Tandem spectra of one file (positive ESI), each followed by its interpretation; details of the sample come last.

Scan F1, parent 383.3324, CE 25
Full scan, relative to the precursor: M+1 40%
(81.0708, 0.035) <C6H9+>
(95.0863, 0.011) <C7H11+>
(97.1017, 0.005) <C7H13+>
(107.0496, 0.008) <C7H7O+>
(109.1019, 0.009) <C8H13+>
(111.1176, 0.006) <C8H15+>
(157.1015, 0.006) <C12H13+>
(163.1495, 0.005) <C12H19+>
(247.2434, 0.010) <C18H31+>
(365.3218, 0.009)
(383.3322, 1.000) <precursor>
ID: Composition C27H43O+; not identified further. Class: Steroids and steroid derivatives. Estimated probability 1.00. tR 1.1 min.

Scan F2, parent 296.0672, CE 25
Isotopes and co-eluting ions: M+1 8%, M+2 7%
(86.0973, 0.123) <C5H12N+>
(104.1079, 1.000) <C5H14NO+ choline>
(236.9934, 0.572)
(296.0672, 0.704) <precursor>
ID: Best structure, with high confidence: Glycero-3-phosphocholine, C[N+](C)(C)CCOP(=O)([O-])OCC(O)CO (C8H20NO6P, [M+K]+). Class: Glycerophospholipids. Estimated probability 0.95. tR 1.1 min.
Ranked candidates for C8H20NO6P [M+K]+: Glycero-3-phosphocholine, C[N+](C)(C)CCOP(=O)([O-])OCC(O)CO (0.95); none of these (0.05)

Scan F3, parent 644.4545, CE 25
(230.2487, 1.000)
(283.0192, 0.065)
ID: No confident match or formula. tR 1.3 min.

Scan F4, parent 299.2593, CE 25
(81.0709, 1.000) <C6H9+>
(83.0864, 0.781) <C6H11+>
(85.0660, 0.298) <C5H9O+>
(90.9778, 0.402)
(95.0866, 0.854) <C7H11+>
(97.1022, 0.767) <C7H13+>
(107.0865, 0.354) <C8H11+>
(109.1021, 0.805) <C8H13+>
(111.1178, 0.460) <C8H15+>
(119.0859, 0.339) <C9H11+>
(121.1016, 0.291) <C9H13+>
(123.1180, 0.475) <C9H15+>
(124.9813, 0.258)
(125.0961, 0.347)
(133.1013, 0.342)
(164.9211, 0.583)
(221.1554, 0.306)
(229.2464, 0.318)
(245.2281, 0.603) <C18H29+ (loss of 3 H2O)>
(248.9408, 0.626)
(257.1756, 0.719)
(263.2370, 0.641)
(270.9220, 0.526)
(281.1746, 0.317)
ID: Composition C18H35O3+; not identified further. Estimated probability 1.00. tR 0.8 min.
Ranked candidates for C18H34O3 [M+H]+: FA 18:1+1O, CCCCCCCCC1OC1CCCCCCCC(=O)O (0.23); none of these (0.77)

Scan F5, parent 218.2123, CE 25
(85.0293, 0.011)
(88.0764, 0.013)
(102.0927, 0.008)
(106.0870, 0.013)
(174.0856, 0.006)
(200.2018, 0.030) <C12H26NO+ (loss of H2O)>
(201.1125, 0.006)
(218.2124, 1.000) <precursor>
ID: Composition C12H28NO2+; not identified further. Estimated probability 1.00. tR 1.2 min.

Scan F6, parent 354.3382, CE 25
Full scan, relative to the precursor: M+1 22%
(90.0926, 0.148) <C4H12NO+>
(110.9202, 0.091)
(230.7354, 0.093)
(307.9170, 0.092)
(309.2809, 0.434) <C20H37O2+ (loss of C2H7N)>
(354.3377, 1.000) <precursor>
ID: Composition C22H44NO2+; not identified further. Estimated probability 0.96. tR 0.9 min.
Ranked candidates for C22H43NO2 [M+H]+: 2-(dimethylamino)ethyl (Z)-octadec-9-enoate, CCCCCCCCC=CCCCCCCCC(=O)OCCN(C)C (0.07); 3-(methylamino)propyl (Z)-octadec-9-enoate, CCCCCCCCC=CCCCCCCCC(=O)OCCCNC (in silico) (0.03); none of these (0.90)

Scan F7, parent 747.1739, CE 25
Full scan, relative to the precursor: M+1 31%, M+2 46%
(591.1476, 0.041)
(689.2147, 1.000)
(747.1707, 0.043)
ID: No annotation. tR 0.9 min.

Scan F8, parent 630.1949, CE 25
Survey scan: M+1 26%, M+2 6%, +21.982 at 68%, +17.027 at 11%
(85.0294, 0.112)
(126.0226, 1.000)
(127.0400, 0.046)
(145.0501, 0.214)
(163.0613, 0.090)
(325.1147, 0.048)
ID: No annotation. tR 0.9 min.

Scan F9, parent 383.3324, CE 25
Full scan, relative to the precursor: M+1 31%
(81.0710, 0.031) <C6H9+>
(95.0864, 0.009) <C7H11+>
(107.0501, 0.006) <C7H7O+>
(109.1019, 0.008) <C8H13+>
(119.0868, 0.006) <C9H11+>
(157.1018, 0.006) <C12H13+>
(227.7839, 0.007)
(247.2427, 0.008)
(365.3220, 0.010) <C27H41+ (loss of H2O)>
(383.3322, 1.000) <precursor>
ID: Composition C27H43O+; not identified further. Class: Steroids and steroid derivatives. Estimated probability 1.00. tR 1.2 min.

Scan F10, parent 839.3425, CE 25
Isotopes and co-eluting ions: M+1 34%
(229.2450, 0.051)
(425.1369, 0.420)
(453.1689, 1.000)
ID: Not annotated. tR 1.3 min.

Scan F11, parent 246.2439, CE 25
(88.0766, 0.010)
(106.0872, 0.014)
(228.2336, 0.020) <C14H30NO+ (loss of H2O)>
(246.2438, 1.000) <precursor>
ID: Composition C14H32NO2+; not identified further. Class: Fatty Acyls. Estimated probability 1.00. tR 1.2 min.

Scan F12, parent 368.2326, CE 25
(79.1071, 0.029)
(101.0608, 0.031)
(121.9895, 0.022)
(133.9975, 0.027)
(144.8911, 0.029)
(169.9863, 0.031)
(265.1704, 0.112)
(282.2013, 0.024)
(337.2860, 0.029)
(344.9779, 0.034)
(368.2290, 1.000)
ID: Unknown. tR 1.1 min.

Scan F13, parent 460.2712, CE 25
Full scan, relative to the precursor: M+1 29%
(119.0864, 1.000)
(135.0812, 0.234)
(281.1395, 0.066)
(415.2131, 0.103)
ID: Unassigned. tR 1.1 min.

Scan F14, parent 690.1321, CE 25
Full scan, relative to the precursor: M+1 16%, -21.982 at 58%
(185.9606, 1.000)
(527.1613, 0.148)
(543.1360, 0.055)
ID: No annotation. tR 1.0 min.

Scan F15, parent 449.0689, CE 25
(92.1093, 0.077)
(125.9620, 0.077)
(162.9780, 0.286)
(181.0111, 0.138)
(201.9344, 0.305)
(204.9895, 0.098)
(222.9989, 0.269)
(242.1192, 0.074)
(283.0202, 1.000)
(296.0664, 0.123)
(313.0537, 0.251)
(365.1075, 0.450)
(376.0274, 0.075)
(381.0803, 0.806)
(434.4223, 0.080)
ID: Unknown. tR 1.0 min.

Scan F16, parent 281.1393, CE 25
(81.0345, 0.046) <C5H5O+>
(83.0500, 0.078) <C5H7O+>
(85.0293, 0.113) <C4H5O2+>
(91.0399, 0.079) <C3H7O3+>
(97.0292, 0.046) <C5H5O2+>
(107.0864, 0.245) <C8H11+>
(111.0450, 0.108) <C6H7O2+>
(119.0499, 0.288) <C8H7O+>
(119.0863, 0.086) <C9H11+>
(129.0551, 0.116) <C6H9O3+>
(135.0811, 1.000) <C9H11O+>
(147.0658, 0.092) <C6H11O4+>
ID: Composition C15H21O5+; not identified further. Estimated probability 0.99. tR 1.3 min.
Ranked candidates for C15H22O6 [M+H-H2O]+: Cc1ccc(C2OC(CO)C(O)C(C(O)CO)O2)cc1C (0.09); Cc1ccc(C2OCC(O)C(C(O)C(O)CO)O2)c(C)c1 (0.05); none of these (0.86)

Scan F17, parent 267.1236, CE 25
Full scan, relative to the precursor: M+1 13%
(81.0345, 0.048) <C5H5O+>
(83.0501, 0.136) <C5H7O+>
(85.0294, 0.131) <C4H5O2+>
(91.0399, 0.122) <C3H7O3+>
(93.0708, 0.197) <C7H9+>
(99.0450, 0.042) <C5H7O2+>
(105.0708, 0.099) <C8H9+>
(111.0449, 0.150) <C6H7O2+>
(121.0656, 1.000) <C8H9O+>
(129.0553, 0.166) <C6H9O3+>
(147.0660, 0.117) <C6H11O4+>
(249.1855, 0.077)
(267.1263, 0.041) <precursor>
ID: Composition C14H19O5+; not identified further. Estimated probability 0.99. tR 1.2 min.

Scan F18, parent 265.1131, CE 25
(112.8967, 0.084)
(122.0721, 1.000) <C6H8N3+>
(129.0556, 0.059)
(144.0485, 0.267) <C6H10NOS+>
(265.1110, 0.073) <precursor>
ID: Composition C12H17N4OS+; not identified further. Class: Diazines. Estimated probability 1.00. tR 1.1 min.

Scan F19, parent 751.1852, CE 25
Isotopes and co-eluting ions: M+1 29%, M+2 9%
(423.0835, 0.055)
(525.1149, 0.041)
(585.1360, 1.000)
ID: Not annotated. tR 0.9 min.

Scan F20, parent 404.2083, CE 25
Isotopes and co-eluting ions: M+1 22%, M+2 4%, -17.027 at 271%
(105.0707, 1.000) <C8H9+>
(121.0655, 0.402) <C8H9O+>
(129.0553, 0.070) <C6H9O3+>
(147.0661, 0.102) <C6H11O4+>
(267.1221, 0.061)
(387.1818, 0.041)
ID: Likely formula C22H26O6 ([M+NH4]+, ion C22H30NO6+). Estimated probability 0.96. tR 1.2 min.
Ranked candidates for C22H26O6 [M+NH4]+: Cc1ccc(C2OC3COC(c4ccc(C)cc4)OC3C(C(O)CO)O2)cc1 (0.47); Cc1ccc(C2OCC(C(O)C(O)C3COC(c4ccc(C)cc4)O3)O2)cc1 (0.09); Cc1ccccc1C1OC2COC(c3ccccc3C)OC2C(C(O)CO)O1 (0.04); Cc1ccc(C2OCC(C3OC(c4ccc(C)cc4)OC3C(O)CO)O2)cc1 (0.03); none of these (0.37)

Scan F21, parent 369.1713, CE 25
(105.0707, 1.000) <C8H9+>
ID: Composition C22H25O5+; not identified further. Estimated probability 0.94. tR 1.2 min.

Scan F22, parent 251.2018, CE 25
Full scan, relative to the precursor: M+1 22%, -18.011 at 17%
(81.0709, 0.233) <C6H9+>
(83.0861, 0.082) <C6H11+>
(93.0707, 0.151) <C7H9+>
(95.0864, 0.235) <C7H11+>
(97.0658, 0.073) <C6H9O+>
(99.0813, 0.100) <C6H11O+>
(107.0865, 0.180) <C8H11+>
(109.1021, 0.199) <C8H13+>
(113.0971, 0.108) <C7H13O+>
(119.0867, 0.105) <C9H11+>
(121.1019, 0.243) <C9H13+>
(123.0816, 0.141) <C8H11O+>
(123.1178, 0.099) <C9H15+>
(127.1126, 0.109) <C8H15O+>
(133.1021, 0.153) <C10H13+>
(135.0811, 0.119) <C9H11O+>
(135.1174, 0.118) <C10H15+>
(137.0466, 0.091)
(137.0972, 0.066) <C9H13O+>
(141.1285, 0.106) <C9H17O+>
(147.1173, 0.131) <C11H15+>
(149.0974, 0.090) <C10H13O+>
(149.1332, 0.085) <C11H17+>
(191.1799, 0.076)
(215.1809, 0.316) <C16H23+ (loss of 2 H2O)>
(233.1546, 0.065)
(233.1907, 0.268)
(251.2020, 1.000) <precursor>
ID: Composition C16H27O2+; not identified further. Estimated probability 1.00. tR 0.9 min.

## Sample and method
Mass spectrometer: Thermo Q Exactive Plus Orbitrap
Study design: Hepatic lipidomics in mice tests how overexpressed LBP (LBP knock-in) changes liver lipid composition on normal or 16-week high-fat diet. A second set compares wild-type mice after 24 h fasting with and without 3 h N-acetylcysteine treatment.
Run type: pooled QC
Method: positive mode, reversed phase C18
Run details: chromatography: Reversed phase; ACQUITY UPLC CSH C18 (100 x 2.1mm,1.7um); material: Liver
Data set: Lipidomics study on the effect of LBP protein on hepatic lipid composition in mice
